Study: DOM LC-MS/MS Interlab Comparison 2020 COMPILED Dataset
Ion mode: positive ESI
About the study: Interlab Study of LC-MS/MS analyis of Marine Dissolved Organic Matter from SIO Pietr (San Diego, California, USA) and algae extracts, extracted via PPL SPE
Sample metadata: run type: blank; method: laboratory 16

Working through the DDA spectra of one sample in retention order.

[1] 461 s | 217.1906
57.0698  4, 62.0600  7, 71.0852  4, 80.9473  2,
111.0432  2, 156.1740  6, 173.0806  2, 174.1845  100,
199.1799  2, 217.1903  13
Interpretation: The ion is C11H25N2O2+.
Peaks: 217.1903 = precursor | 174.1845 = C10H24NO+ loss of HNCO | 156.1740 = C10H22N+ loss of CH3NO2 | 62.0600 = C2H8NO+

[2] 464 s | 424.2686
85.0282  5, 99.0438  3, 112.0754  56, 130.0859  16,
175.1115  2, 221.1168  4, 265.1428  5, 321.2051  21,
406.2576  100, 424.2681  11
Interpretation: Likely formula C23H37NO6 ([M+H]+, ion C23H38NO6+).
Peaks: 424.2681 = precursor | 406.2576 = C23H36NO5+ loss of H2O | 321.2051 = C19H29O4+ | 265.1428 = C15H21O4+ | 221.1168 = C13H17O3+ | 130.0859 = C6H12NO2+ | 112.0754 = C6H10NO+ | 85.0282 = C4H5O2+

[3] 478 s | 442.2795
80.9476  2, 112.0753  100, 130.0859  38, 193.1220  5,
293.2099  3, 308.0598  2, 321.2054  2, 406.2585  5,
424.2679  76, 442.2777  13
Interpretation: Tentative composition C23H40NO7+.
Peaks: 442.2777 = precursor | 424.2679 = C23H38NO6+ loss of H2O | 406.2585 = C23H36NO5+ loss of 2 H2O | 193.1220 = C12H17O2+ | 130.0859 = C6H12NO2+ | 112.0753 = C6H10NO+

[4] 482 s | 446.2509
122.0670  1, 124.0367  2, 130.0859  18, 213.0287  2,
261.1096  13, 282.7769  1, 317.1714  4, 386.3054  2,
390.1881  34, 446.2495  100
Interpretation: The ion is C23H37NNaO6+. This ion alone may not settle the call.
Peaks: 446.2495 = precursor | 390.1881 = C19H29NNaO6+ loss of C4H8 | 317.1714 = C17H26NaO4+ | 261.1096 = C13H18NaO4+ | 130.0859 = C6H12NO2+ | 124.0367 = C4H7NNaO2+

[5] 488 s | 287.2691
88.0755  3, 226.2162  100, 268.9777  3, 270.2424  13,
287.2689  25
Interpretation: Likely formula C16H34N2O2 ([M+H]+, ion C16H35N2O2+).
Peaks: 287.2689 = precursor | 270.2424 = C16H32NO2+ loss of NH3 | 226.2162 = C14H28NO+ loss of C2H7NO
Candidates for C16H34N2O2 [M+H]+, with the chance of each: N-[2-(2-hydroxyethylamino)ethyl]dodecanamide, CCCCCCCCCCCC(=O)NCCNCCO 23% | other 77%

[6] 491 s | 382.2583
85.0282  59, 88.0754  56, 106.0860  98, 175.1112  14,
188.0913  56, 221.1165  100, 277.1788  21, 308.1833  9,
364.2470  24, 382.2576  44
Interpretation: Likely formula C21H35NO5 ([M+H]+, ion C21H36NO5+).
Peaks: 382.2576 = precursor | 364.2470 = C21H34NO4+ loss of H2O | 277.1788 = C17H25O3+ | 221.1165 = C13H17O3+ | 188.0913 = C8H14NO4+ | 175.1112 = C12H15O+ | 106.0860 = C4H12NO2+ | 88.0754 = C4H10NO+ | 85.0282 = C4H5O2+

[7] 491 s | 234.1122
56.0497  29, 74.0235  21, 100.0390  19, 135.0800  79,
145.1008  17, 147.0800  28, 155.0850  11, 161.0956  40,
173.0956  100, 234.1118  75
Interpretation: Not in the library, but it fragments like Metaxalone (Cc1cc(C)cc(OCC2CNC(=O)O2)c1) offset by +12.0000 = +C. So [M+H]+ of C13H15NO3. The formula is firmer than the structure.
Peaks: 234.1118 = precursor | 173.0956 = C12H13O+ loss of CH3NO2 | 161.0956 = C11H13O+ loss of C2H3NO2 | 155.0850 = C12H11+ loss of CH5NO3 | 147.0800 = C10H11O+ loss of C3H5NO2 | 145.1008 = C11H13+ loss of C2H3NO3 | 135.0800 = C9H11O+ loss of C4H5NO2 | 100.0390 = C4H6NO2+ | 74.0235 = C2H4NO2+ | 56.0497 = C3H6N+

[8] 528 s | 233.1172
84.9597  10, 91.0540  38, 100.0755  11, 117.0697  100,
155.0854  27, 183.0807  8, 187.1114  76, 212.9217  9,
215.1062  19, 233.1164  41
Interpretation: Dihydrokavain, C14H16O3, [M+H]+, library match (level 2). SMILES COC1=CC(=O)OC(CCc2ccccc2)C1.
Peaks: 233.1164 = precursor | 215.1062 = C14H15O2+ loss of H2O | 187.1114 = C13H15O+ loss of CH2O2 | 183.0807 = C13H11O+ loss of CH6O2 | 155.0854 = C12H11+ loss of C2H6O3 | 117.0697 = C9H9+ | 91.0540 = C7H7+ benzyl/tropylium

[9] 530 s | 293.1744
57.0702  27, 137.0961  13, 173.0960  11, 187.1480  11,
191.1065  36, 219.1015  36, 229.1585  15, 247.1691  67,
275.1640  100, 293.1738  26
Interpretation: Level 3: related to the [M+H]+ ion of Terrecyclic Acid, C=C1C(=O)CC2C3CCC(C(=O)O)C12CC3(C)C, with +C2H4O (+44.0262 Da). Ion C17H25O4+, neutral C17H24O4. The formula is firmer than the structure.
Peaks: 293.1738 = precursor | 275.1640 = C17H23O3+ loss of H2O | 247.1691 = C16H23O2+ loss of CH2O2 | 229.1585 = C16H21O+ loss of CH2O2 + H2O | 219.1015 = C13H15O3+ loss of C4H10O | 191.1065 = C12H15O2+ | 187.1480 = C14H19+ | 173.0960 = C12H13O+ | 137.0961 = C9H13O+

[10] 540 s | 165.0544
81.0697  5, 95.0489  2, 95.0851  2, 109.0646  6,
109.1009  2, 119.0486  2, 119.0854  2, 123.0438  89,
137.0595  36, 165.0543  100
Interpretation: The ion is C9H9O3+.
Peaks: 165.0543 = precursor | 137.0595 = C8H9O2+ loss of CO | 123.0438 = C7H7O2+ loss of C2H2O | 109.0646 = C7H9O+ loss of C2O2 | 81.0697 = C6H9+ loss of C3O3

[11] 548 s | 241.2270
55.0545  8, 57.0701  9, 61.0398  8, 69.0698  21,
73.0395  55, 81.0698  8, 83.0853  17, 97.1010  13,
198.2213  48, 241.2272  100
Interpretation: Likely formula C14H28N2O ([M+H]+, ion C14H29N2O+).
Peaks: 241.2272 = precursor | 198.2213 = C13H28N+ loss of HNCO | 97.1010 = C7H13+ | 83.0853 = C6H11+ | 81.0698 = C6H9+ | 73.0395 = C2H5N2O+ | 69.0698 = C5H9+ | 57.0701 = C4H9+ | 55.0545 = C4H7+
Candidates for C14H28N2O [M+H]+, with the chance of each: 5,5-dipentyl-1,3-diazinan-2-one, CCCCCC1(CCCCC)CNC(=O)NC1 8% | 4-undecylimidazolidin-2-one, CCCCCCCCCCCC1CNC(=O)N1 8% | other 84%

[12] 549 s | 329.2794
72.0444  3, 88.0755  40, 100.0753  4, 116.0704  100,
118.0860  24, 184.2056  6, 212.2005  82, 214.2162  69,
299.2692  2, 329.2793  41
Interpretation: The ion is C18H37N2O3+.
Peaks: 329.2793 = precursor | 214.2162 = C13H28NO+ | 212.2005 = C13H26NO+ | 184.2056 = C12H26N+ | 118.0860 = C5H12NO2+ | 116.0704 = C5H10NO2+ | 88.0755 = C4H10NO+

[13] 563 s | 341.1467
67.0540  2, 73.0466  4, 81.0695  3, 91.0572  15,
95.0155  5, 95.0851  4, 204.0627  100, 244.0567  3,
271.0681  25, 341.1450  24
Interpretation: Likely formula C17H22N2O4 ([M+Na]+, ion C17H22N2NaO4+). Class: Benzene and substituted derivatives.
Peaks: 341.1450 = precursor | 271.0681 = C12H12N2NaO4+ loss of C5H10 | 204.0627 = C9H11NNaO3+
Candidates for C17H22N2O4 [M+Na]+, with the chance of each: CCC(C)(C)c1cc(NC(=O)c2c(OC)cccc2OC)on1 17% | other 83%

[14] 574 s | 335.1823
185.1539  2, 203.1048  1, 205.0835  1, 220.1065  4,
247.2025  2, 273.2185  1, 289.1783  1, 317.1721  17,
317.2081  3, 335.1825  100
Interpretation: Likely formula C17H28O5 ([M+Na]+, ion C17H28NaO5+).
Peaks: 335.1825 = precursor | 317.1721 = C17H26NaO4+ loss of H2O | 247.2025 = C15H28NaO+ loss of C2O4 | 205.0835 = C10H14NaO3+ | 203.1048 = C11H16NaO2+ | 185.1539 = C11H21O2+

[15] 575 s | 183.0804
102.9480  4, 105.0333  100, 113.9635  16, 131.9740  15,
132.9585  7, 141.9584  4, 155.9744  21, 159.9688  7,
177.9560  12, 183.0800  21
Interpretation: Benzophenone, O=C(c1ccccc1)c1ccccc1; C13H10O, [M+H]+. No standard was run. Class: Benzene and substituted derivatives.
Peaks: 183.0800 = precursor | 105.0333 = C7H5O+ benzoyl
Candidates for C13H10O [M+H]+, with the chance of each: Benzophenone, O=C(c1ccccc1)c1ccccc1 92% | other 8%

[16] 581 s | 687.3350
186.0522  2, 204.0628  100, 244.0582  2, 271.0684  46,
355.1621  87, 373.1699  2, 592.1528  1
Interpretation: The ion is C36H48N4NaO8+.
Peaks: 355.1621 = C18H24N2NaO4+ | 271.0684 = C12H12N2NaO4+ | 204.0628 = C9H11NNaO3+

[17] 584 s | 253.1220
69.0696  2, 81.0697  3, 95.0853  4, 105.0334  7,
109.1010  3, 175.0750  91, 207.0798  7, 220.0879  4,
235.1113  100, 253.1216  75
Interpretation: Likely formula C17H16O2 ([M+H]+, ion C17H17O2+).
Peaks: 253.1216 = precursor | 235.1113 = C17H15O+ loss of H2O | 207.0798 = C15H11O+ loss of C2H6O | 175.0750 = C11H11O2+ loss of C6H6 | 105.0334 = C7H5O+ | 95.0853 = C7H11+

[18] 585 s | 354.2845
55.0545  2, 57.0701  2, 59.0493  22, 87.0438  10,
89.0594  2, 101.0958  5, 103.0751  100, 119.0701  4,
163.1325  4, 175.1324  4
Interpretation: Likely formula C17H36O6 ([M+NH4]+, ion C17H40NO6+).
Peaks: 175.1324 = C9H19O3+ | 163.1325 = C8H19O3+ | 119.0701 = C5H11O3+ | 103.0751 = C5H11O2+ | 101.0958 = C6H13O+ | 87.0438 = C4H7O2+ | 59.0493 = C3H7O+
Candidates for C17H36O6 [M+NH4]+, with the chance of each: CCCCOCCOCCOCOCCOCCOCCCC 42% | other 58%

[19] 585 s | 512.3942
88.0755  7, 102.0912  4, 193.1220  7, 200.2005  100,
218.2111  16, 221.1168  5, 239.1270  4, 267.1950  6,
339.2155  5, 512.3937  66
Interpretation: Tentative composition C29H54NO6+.
Peaks: 512.3937 = precursor | 339.2155 = C19H31O5+ | 267.1950 = C16H27O3+ | 239.1270 = C13H19O4+ | 221.1168 = C13H17O3+ | 218.2111 = C12H28NO2+ | 200.2005 = C12H26NO+ | 193.1220 = C12H17O2+ | 102.0912 = C5H12NO+ | 88.0755 = C4H10NO+

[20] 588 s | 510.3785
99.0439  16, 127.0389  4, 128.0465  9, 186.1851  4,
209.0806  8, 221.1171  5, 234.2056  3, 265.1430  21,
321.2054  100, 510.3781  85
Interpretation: Precursor ion composition C29H52NO6+; no structure assigned.
Peaks: 510.3781 = precursor | 321.2054 = C19H29O4+ | 265.1430 = C15H21O4+ | 221.1171 = C13H17O3+ | 209.0806 = C11H13O4+ | 99.0439 = C5H7O2+

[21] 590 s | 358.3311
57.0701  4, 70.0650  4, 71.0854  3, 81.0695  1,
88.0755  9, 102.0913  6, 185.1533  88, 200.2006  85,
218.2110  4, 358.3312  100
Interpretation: Likely formula C21H43NO3 ([M+H]+, ion C21H44NO3+).
Peaks: 358.3312 = precursor | 218.2110 = C12H28NO2+ | 200.2006 = C12H26NO+ | 185.1533 = C11H21O2+ | 102.0913 = C5H12NO+ | 88.0755 = C4H10NO+ | 70.0650 = C4H8N+ | 57.0701 = C4H9+
Candidates for C21H43NO3 [M+H]+, with the chance of each: CCCCCCCCC(=O)OCCN(CCO)CCCCCCCC (in silico) 16% | other 84%

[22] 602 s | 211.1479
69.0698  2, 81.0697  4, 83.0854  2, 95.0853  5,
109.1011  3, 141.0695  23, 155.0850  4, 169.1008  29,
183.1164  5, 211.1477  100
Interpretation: The ion is C16H19+.
Peaks: 211.1477 = precursor | 183.1164 = C14H15+ loss of C2H4 | 169.1008 = C13H13+ loss of C3H6 | 155.0850 = C12H11+ loss of C4H8 | 141.0695 = C11H9+ loss of C5H10 | 109.1011 = C8H13+ | 95.0853 = C7H11+ | 83.0854 = C6H11+ | 81.0697 = C6H9+ | 69.0698 = C5H9+

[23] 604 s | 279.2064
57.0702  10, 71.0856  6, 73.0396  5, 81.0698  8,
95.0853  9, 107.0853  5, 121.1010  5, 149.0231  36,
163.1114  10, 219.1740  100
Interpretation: Likely formula C16H26N2O2 ([M+H]+, ion C16H27N2O2+). Class: Benzene and substituted derivatives.
Peaks: 219.1740 = C15H23O+ loss of CH4N2O | 163.1114 = C11H15O+ | 121.1010 = C9H13+ | 107.0853 = C8H11+ | 95.0853 = C7H11+ | 81.0698 = C6H9+ | 73.0396 = C2H5N2O+ | 71.0856 = C5H11+ | 57.0702 = C4H9+
Candidates for C16H26N2O2 [M+H]+, with the chance of each: (3,5-ditert-butyl-4-hydroxyphenyl)methylurea, CC(C)(C)c1cc(CNC(N)=O)cc(C(C)(C)C)c1O 26% | CN(Cc1cc(C(C)(C)C)c(O)c(C(C)(C)C)c1)N=O (in silico) 12% | other 62%

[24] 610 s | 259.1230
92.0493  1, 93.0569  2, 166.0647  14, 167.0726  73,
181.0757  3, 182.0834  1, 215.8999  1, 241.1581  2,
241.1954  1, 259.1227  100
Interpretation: Likely formula C18H14N2 ([M+H]+, ion C18H15N2+). Class: Indoles and derivatives.
Peaks: 259.1227 = precursor | 181.0757 = C12H9N2+ loss of C6H6 | 167.0726 = C12H9N+• | 166.0647 = C12H8N+ loss of C6H7N
Candidates for C18H14N2 [M+H]+, with the chance of each: N-phenylcarbazol-9-amine, c1ccc(Nn2c3ccccc3c3ccccc32)cc1 39% | other 61%

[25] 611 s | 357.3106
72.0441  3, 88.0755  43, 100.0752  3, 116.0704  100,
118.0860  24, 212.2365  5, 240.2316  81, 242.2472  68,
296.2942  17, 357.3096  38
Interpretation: The ion is C20H41N2O3+.
Peaks: 357.3096 = precursor | 296.2942 = C19H38NO+ loss of CH3NO2 | 242.2472 = C15H32NO+ | 240.2316 = C15H30NO+ | 212.2365 = C14H30N+ | 118.0860 = C5H12NO2+ | 116.0704 = C5H10NO2+ | 88.0755 = C4H10NO+

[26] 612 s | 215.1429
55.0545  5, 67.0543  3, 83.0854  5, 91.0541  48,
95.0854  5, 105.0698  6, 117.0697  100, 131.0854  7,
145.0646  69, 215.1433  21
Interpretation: The ion is C15H19O+.
Peaks: 215.1433 = precursor | 145.0646 = C10H9O+ loss of C5H10 | 131.0854 = C10H11+ loss of C5H8O | 117.0697 = C9H9+ loss of C6H10O | 105.0698 = C8H9+ | 95.0854 = C7H11+ | 91.0541 = C7H7+ | 83.0854 = C6H11+ | 55.0545 = C4H7+

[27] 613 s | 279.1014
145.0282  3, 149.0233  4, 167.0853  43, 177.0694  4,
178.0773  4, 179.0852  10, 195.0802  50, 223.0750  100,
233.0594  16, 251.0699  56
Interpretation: The ion is C18H15O3+.
Peaks: 251.0699 = C16H11O3+ loss of C2H4 | 233.0594 = C16H9O2+ loss of C2H6O | 223.0750 = C15H11O2+ loss of C3H4O | 195.0802 = C14H11O+ loss of C4H4O2 | 179.0852 = C14H11+ | 167.0853 = C13H11+

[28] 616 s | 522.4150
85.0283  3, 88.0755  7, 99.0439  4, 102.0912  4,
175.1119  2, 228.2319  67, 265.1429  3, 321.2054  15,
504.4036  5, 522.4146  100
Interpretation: Tentative composition C31H56NO5+.
Peaks: 522.4146 = precursor | 504.4036 = C31H54NO4+ loss of H2O | 321.2054 = C19H29O4+ | 265.1429 = C15H21O4+ | 228.2319 = C14H30NO+ | 102.0912 = C5H12NO+ | 99.0439 = C5H7O2+ | 88.0755 = C4H10NO+ | 85.0283 = C4H5O2+

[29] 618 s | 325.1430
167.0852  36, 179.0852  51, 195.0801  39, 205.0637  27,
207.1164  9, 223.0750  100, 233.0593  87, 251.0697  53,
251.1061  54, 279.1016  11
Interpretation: The ion is C20H21O4+.
Peaks: 279.1016 = C18H15O3+ loss of C2H6O | 251.1061 = C17H15O2+ loss of C3H6O2 | 251.0697 = C16H11O3+ loss of C4H10O | 223.0750 = C15H11O2+ | 207.1164 = C16H15+ | 205.0637 = C15H9O+ | 195.0801 = C14H11O+ | 179.0852 = C14H11+ | 167.0852 = C13H11+

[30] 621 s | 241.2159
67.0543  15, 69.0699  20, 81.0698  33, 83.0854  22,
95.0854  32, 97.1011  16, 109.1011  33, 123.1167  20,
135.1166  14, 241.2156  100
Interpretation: Level 3: related to FA 18:1, with -C3H6 (-42.0470 Da). So [M+H]+ of C15H28O2. Suggests C3H6 fewer (shorter chain).
Peaks: 241.2156 = precursor | 123.1167 = C9H15+ | 109.1011 = C8H13+ | 97.1011 = C7H13+ | 95.0854 = C7H11+ | 83.0854 = C6H11+ | 81.0698 = C6H9+ | 69.0699 = C5H9+ | 67.0543 = C5H7+

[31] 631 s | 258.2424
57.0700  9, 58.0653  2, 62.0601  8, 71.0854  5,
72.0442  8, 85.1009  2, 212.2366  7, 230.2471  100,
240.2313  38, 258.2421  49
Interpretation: Likely formula C15H31NO2 ([M+H]+, ion C15H32NO2+).
Peaks: 258.2421 = precursor | 240.2313 = C15H30NO+ loss of H2O | 230.2471 = C14H32NO+ loss of CO | 212.2366 = C14H30N+ loss of CH2O2 | 72.0442 = C3H6NO+ | 71.0854 = C5H11+ | 62.0601 = C2H8NO+ | 57.0700 = C4H9+
Candidates for C15H31NO2 [M+H]+, with the chance of each: CCCCCCCCCCCCN(C=O)CCO (in silico) 20% | other 80%

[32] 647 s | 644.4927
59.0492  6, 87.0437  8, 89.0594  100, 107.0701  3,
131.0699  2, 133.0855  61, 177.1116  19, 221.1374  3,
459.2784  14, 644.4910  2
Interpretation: Likely formula C32H66O11 ([M+NH4]+, ion C32H70NO11+). Class: Organooxygen compounds.
Peaks: 644.4910 = precursor | 459.2784 = C20H43O11+ | 177.1116 = C8H17O4+ | 133.0855 = C6H13O3+ | 89.0594 = C4H9O2+ | 87.0437 = C4H7O2+ | 59.0492 = C3H7O+
Candidates for C32H66O11 [M+NH4]+, with the chance of each: CCCCCCCCCCCCOCCOCCOCCOCCOCCOCCOCCOCCOCCOCCO 37% | CC(C)CC(C)CC(CC(C)C)OCCOCCOCCOCCOCCOCCOCCOCCOCCOCCO 6% | CCCCCCCCCCC(C)OCCOCCOCCOCCOCCOCCOCCOCCOCCOCCO (in silico) 4% | other 53%

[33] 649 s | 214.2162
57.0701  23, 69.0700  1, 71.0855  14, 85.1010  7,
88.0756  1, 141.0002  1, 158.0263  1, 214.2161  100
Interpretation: The ion is C13H28NO+.
Peaks: 214.2161 = precursor | 85.1010 = C6H13+ | 71.0855 = C5H11+ | 57.0701 = C4H9+

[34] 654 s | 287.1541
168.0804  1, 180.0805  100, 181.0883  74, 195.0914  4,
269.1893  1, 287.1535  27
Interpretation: Likely formula C20H18N2 ([M+H]+, ion C20H19N2+).
Peaks: 287.1535 = precursor | 195.0914 = C13H11N2+ loss of C7H8 | 181.0883 = C13H11N+• | 180.0805 = C13H10N+

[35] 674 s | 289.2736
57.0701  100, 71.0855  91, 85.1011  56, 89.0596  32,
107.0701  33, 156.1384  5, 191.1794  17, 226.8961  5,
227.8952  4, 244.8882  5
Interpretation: Likely formula C17H36O3 ([M+H]+, ion C17H37O3+).
Peaks: 191.1794 = C14H23+ loss of C3H14O3 | 107.0701 = C4H11O3+ | 85.1011 = C6H13+ | 71.0855 = C5H11+ | 57.0701 = C4H9+
Candidates for C17H36O3 [M+H]+, with the chance of each: 2-(2-tridecoxyethoxy)ethanol, CCCCCCCCCCCCCOCCOCCO 27% | other 73%

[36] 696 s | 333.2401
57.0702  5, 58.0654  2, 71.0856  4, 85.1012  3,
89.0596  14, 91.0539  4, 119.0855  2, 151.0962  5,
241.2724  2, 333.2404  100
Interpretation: The ion is C19H34NaO3+. This ion alone may not settle the call.
Peaks: 333.2404 = precursor | 119.0855 = C9H11+ | 91.0539 = C7H7+ | 85.1012 = C6H13+ | 71.0856 = C5H11+ | 57.0702 = C4H9+

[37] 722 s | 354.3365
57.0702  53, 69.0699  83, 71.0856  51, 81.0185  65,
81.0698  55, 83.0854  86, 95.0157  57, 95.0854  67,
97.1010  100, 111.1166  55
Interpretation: The ion is C22H44NO2+.
Peaks: 111.1166 = C8H15+ | 97.1010 = C7H13+ | 95.0854 = C7H11+ | 83.0854 = C6H11+ | 81.0698 = C6H9+ | 71.0856 = C5H11+ | 69.0699 = C5H9+ | 57.0702 = C4H9+

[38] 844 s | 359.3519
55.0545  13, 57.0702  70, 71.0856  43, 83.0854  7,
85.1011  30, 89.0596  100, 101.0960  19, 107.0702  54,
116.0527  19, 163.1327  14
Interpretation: The ion is C22H47O3+.
Peaks: 163.1327 = C8H19O3+ | 107.0702 = C4H11O3+ | 101.0960 = C6H13O+ | 85.1011 = C6H13+ | 83.0854 = C6H11+ | 71.0856 = C5H11+ | 57.0702 = C4H9+ | 55.0545 = C4H7+
